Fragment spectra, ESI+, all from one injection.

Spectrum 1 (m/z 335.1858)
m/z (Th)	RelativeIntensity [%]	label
335.1850	100	C19H27O5+ precursor
317.1751	24	C19H25O4+ (loss of H2O)
303.1592	43	C18H23O4+ (loss of CH4O)
273.0801	20
271.1694	11	C18H23O2+ (loss of CH2O2 + H2O)
235.1067	13
233.1176	69	C14H17O3+ (loss of C5H10O2)
219.1021	14	C13H15O3+ (loss of C6H12O2)
205.1225	19	C13H17O2+ (loss of C6H10O3)
197.1329	32	C15H17+ (loss of C4H10O5)
179.0016	12
171.1171	14	C13H15+ (loss of C6H12O5)
157.1017	16	C12H13+ (loss of C7H14O5)
151.0761	12	C9H11O2+ (loss of C10H16O3)
149.0602	11	C9H9O2+ (loss of C10H18O3)
145.1016	12	C11H13+ (loss of C8H14O5)
123.0807	15	C8H11O+
121.1013	12	C9H13+
119.0857	13	C9H11+
107.0857	13	C8H11+
105.0701	12	C8H9+
97.0286	43	C5H5O2+
Call: Composition C19H27O5+; not identified further. Retention 7.9 min.

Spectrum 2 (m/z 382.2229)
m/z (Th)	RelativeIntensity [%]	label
382.2263	6	C20H32NO6+ precursor
365.1969	56	C20H29O6+ (loss of NH3)
347.1860	100	C20H27O5+ (loss of H2O + NH3)
329.1755	8	C20H25O4+ (loss of 2 H2O + NH3)
319.1901	19	C19H27O4+ (loss of CH5NO2)
301.1798	26	C19H25O3+ (loss of CH7NO3)
291.1958	20	C18H27O3+ (loss of C2H5NO3)
283.1697	10	C19H23O2+ (loss of CH9NO4)
273.1851	22	C18H25O2+ (loss of C2H7NO4)
255.1746	7	C18H23O+ (loss of C2H9NO5)
245.1177	5
217.1226	9	C14H17O2+ (loss of C6H15NO4)
195.1382	9	C12H19O2+ (loss of C8H13NO4)
193.1228	5	C12H17O2+ (loss of C8H15NO4)
161.1329	5	C12H17+
147.1171	10	C11H15+
139.0756	8	C8H11O2+
133.1012	5	C10H13+
125.0599	8	C7H9O2+
119.0857	5	C9H11+
109.0650	5	C7H9O+
81.0702	6	C6H9+
Call: C20H32NO6+; most likely C20H28O6 as [M+NH4]+. No structure assigned. Retention 7.9 min.

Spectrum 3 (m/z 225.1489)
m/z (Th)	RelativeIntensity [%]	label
225.1488	53	C13H21O3+ precursor
207.1743	28
207.1382	28	C13H19O2+ (loss of H2O)
167.1069	45	C10H15O2+ (loss of C3H6O)
165.1276	33	C11H17O+ (loss of C2H4O2)
165.0916	47	C10H13O2+ (loss of C3H8O)
151.1119	25	C10H15O+ (loss of C3H6O2)
149.0965	47	C10H13O+ (loss of C3H8O2)
147.1171	35	C11H15+ (loss of C2H6O3)
139.1120	46	C9H15O+ (loss of C4H6O2)
133.1012	29	C10H13+ (loss of C3H8O3)
125.0964	48	C8H13O+ (loss of C5H8O2)
123.1170	53	C9H15+ (loss of C4H6O3)
121.1014	100	C9H13+ (loss of C4H8O3)
119.0858	25	C9H11+ (loss of C4H10O3)
109.1014	27	C8H13+ (loss of C5H8O3)
109.0652	31	C7H9O+ (loss of C6H12O2)
107.0857	63	C8H11+ (loss of C5H10O3)
105.0700	25	C8H9+ (loss of C5H12O3)
95.0858	31	C7H11+ (loss of C6H10O3)
85.0287	68	C4H5O2+ (loss of C9H16O)
81.0701	31	C6H9+ (loss of C7H12O3)
Call: Composition C13H21O3+; not identified further. Retention 7.9 min.

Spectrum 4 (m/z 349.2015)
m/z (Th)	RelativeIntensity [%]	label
349.2014	100	C20H29O5+ precursor
331.1906	37	C20H27O4+ (loss of H2O)
313.1806	13	C20H25O3+ (loss of 2 H2O)
293.1388	16	C16H21O5+ (loss of C4H8)
275.1289	13	C16H19O4+ (loss of C4H10O)
271.1685	11
257.1174	9
229.1229	9	C15H17O2+ (loss of C5H12O3)
215.1076	14	C14H15O2+ (loss of C6H14O3)
187.1118	8	C13H15O+ (loss of C7H14O4)
173.0962	8	C12H13O+ (loss of C8H16O4)
171.1167	8	C13H15+ (loss of C7H14O5)
161.0961	8	C11H13O+ (loss of C9H16O4)
159.1173	14	C12H15+ (loss of C8H14O5)
151.0757	23	C9H11O2+ (loss of C11H18O3)
141.0552	8	C7H9O3+
133.1013	9	C10H13+
119.0859	9	C9H11+
109.0651	14	C7H9O+
107.0860	8	C8H11+
95.0857	9	C7H11+
81.0702	11	C6H9+
Call: Composition C20H29O5+; not identified further. Retention 7.9 min.

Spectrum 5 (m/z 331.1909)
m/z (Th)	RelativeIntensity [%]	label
331.1908	100	C20H27O4+ precursor
313.1807	27	C20H25O3+ (loss of H2O)
295.2273	41
277.2163	21
269.0867	57
233.1096	53
207.1029	82	C12H15O3+ (loss of C8H12O)
197.1328	67	C15H17+ (loss of C5H10O4)
193.0777	37
175.0079	56
171.1173	31	C13H15+ (loss of C7H12O4)
161.0965	30	C11H13O+ (loss of C9H14O3)
157.1014	38	C12H13+ (loss of C8H14O4)
143.0859	21	C11H11+ (loss of C9H16O4)
133.1012	24	C10H13+ (loss of C10H14O4)
125.0964	44	C8H13O+
121.1015	34	C9H13+
119.0859	23	C9H11+
107.0858	39	C8H11+
95.0858	24	C7H11+
93.0701	22	C7H9+
81.0702	22	C6H9+
Call: Composition C20H27O4+; not identified further. Retention 8.0 min.

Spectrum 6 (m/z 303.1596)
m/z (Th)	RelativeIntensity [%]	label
303.1594	100	C18H23O4+ precursor
285.1491	14	C18H21O3+ (loss of H2O)
261.1496	11	C16H21O3+ (loss of C2H2O)
257.1535	14	C17H21O2+ (loss of CH2O2)
247.0963	9	C14H15O4+ (loss of C4H8)
243.1379	17	C16H19O2+ (loss of C2H4O2)
229.1584	10	C16H21O+ (loss of C2H2O3)
225.1274	9	C16H17O+ (loss of C2H6O3)
211.1487	11	C16H19+ (loss of C2H4O4)
205.1230	16	C13H17O2+ (loss of C5H6O2)
201.1272	9	C14H17O+ (loss of C4H6O3)
201.0914	9	C13H13O2+ (loss of C5H10O2)
187.1118	14	C13H15O+ (loss of C5H8O3)
173.0964	18	C12H13O+ (loss of C6H10O3)
171.1174	11	C13H15+ (loss of C5H8O4)
163.0755	9	C10H11O2+ (loss of C8H12O2)
151.0758	13	C9H11O2+ (loss of C9H12O2)
149.0963	13	C10H13O+ (loss of C8H10O3)
145.1015	17	C11H13+ (loss of C7H10O4)
131.0856	11	C10H11+ (loss of C8H12O4)
123.0807	11	C8H11O+ (loss of C10H12O3)
107.0857	13	C8H11+ (loss of C10H12O4)
Call: Composition C18H23O4+; not identified further. Retention 8.0 min.

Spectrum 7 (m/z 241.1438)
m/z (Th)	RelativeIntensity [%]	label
241.1434	70	C13H21O4+ precursor
223.1328	35	C13H19O3+ (loss of H2O)
209.1173	14	C12H17O3+ (loss of CH4O)
205.1228	52	C13H17O2+ (loss of 2 H2O)
181.1227	37	C11H17O2+ (loss of C2H4O2)
177.1276	22	C12H17O+ (loss of CH2O2 + H2O)
165.0916	15	C10H13O2+ (loss of C3H8O2)
163.1121	55	C11H15O+ (loss of C2H6O3)
159.1175	12	C12H15+ (loss of CH6O4)
153.1277	11	C10H17O+ (loss of C3H4O3)
145.1014	18	C11H13+ (loss of C2H8O4)
135.1170	100	C10H15+ (loss of C3H6O4)
133.1013	10	C10H13+ (loss of C3H8O4)
125.0964	36	C8H13O+ (loss of C5H8O3)
123.0807	14	C8H11O+ (loss of C5H10O3)
121.1014	99	C9H13+ (loss of C4H8O4)
119.0859	17	C9H11+ (loss of C4H10O4)
109.1013	11	C8H13+ (loss of C5H8O4)
107.0857	36	C8H11+ (loss of C5H10O4)
95.0857	14	C7H11+ (loss of C6H10O4)
93.0701	12	C7H9+ (loss of C6H12O4)
81.0700	8	C6H9+ (loss of C7H12O4)
Call: C13H21O4+; most likely C13H20O4 as [M+H]+. No structure assigned. Retention 8.0 min.

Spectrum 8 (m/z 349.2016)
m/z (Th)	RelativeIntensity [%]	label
349.2012	100	C20H29O5+ precursor
331.1910	35	C20H27O4+ (loss of H2O)
314.1831	14
313.1800	15	C20H25O3+ (loss of 2 H2O)
285.1857	13	C19H25O2+ (loss of CH2O2 + H2O)
271.1372	12
215.1060	12
187.1122	12	C13H15O+ (loss of C7H14O4)
161.0964	17	C11H13O+ (loss of C9H16O4)
159.1175	14	C12H15+ (loss of C8H14O5)
151.0756	29	C9H11O2+ (loss of C11H18O3)
147.0803	12	C10H11O+
145.1018	13	C11H13+
135.0806	13	C9H11O+
133.1013	14	C10H13+
131.0861	12	C10H11+
119.0857	13	C9H11+
109.0648	14	C7H9O+
107.0858	14	C8H11+
95.0856	16	C7H11+
95.0495	15	C6H7O+
81.0701	14	C6H9+
Call: Composition C20H29O5+; not identified further. Retention 8.0 min.

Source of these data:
Source given for the study: Ocean Environmental Samples
Acquired on: Q Exactive
Method: Q Exactive
Study: 220420 EcoHABMBARI0421 EnvMetabOrbi
MassIVE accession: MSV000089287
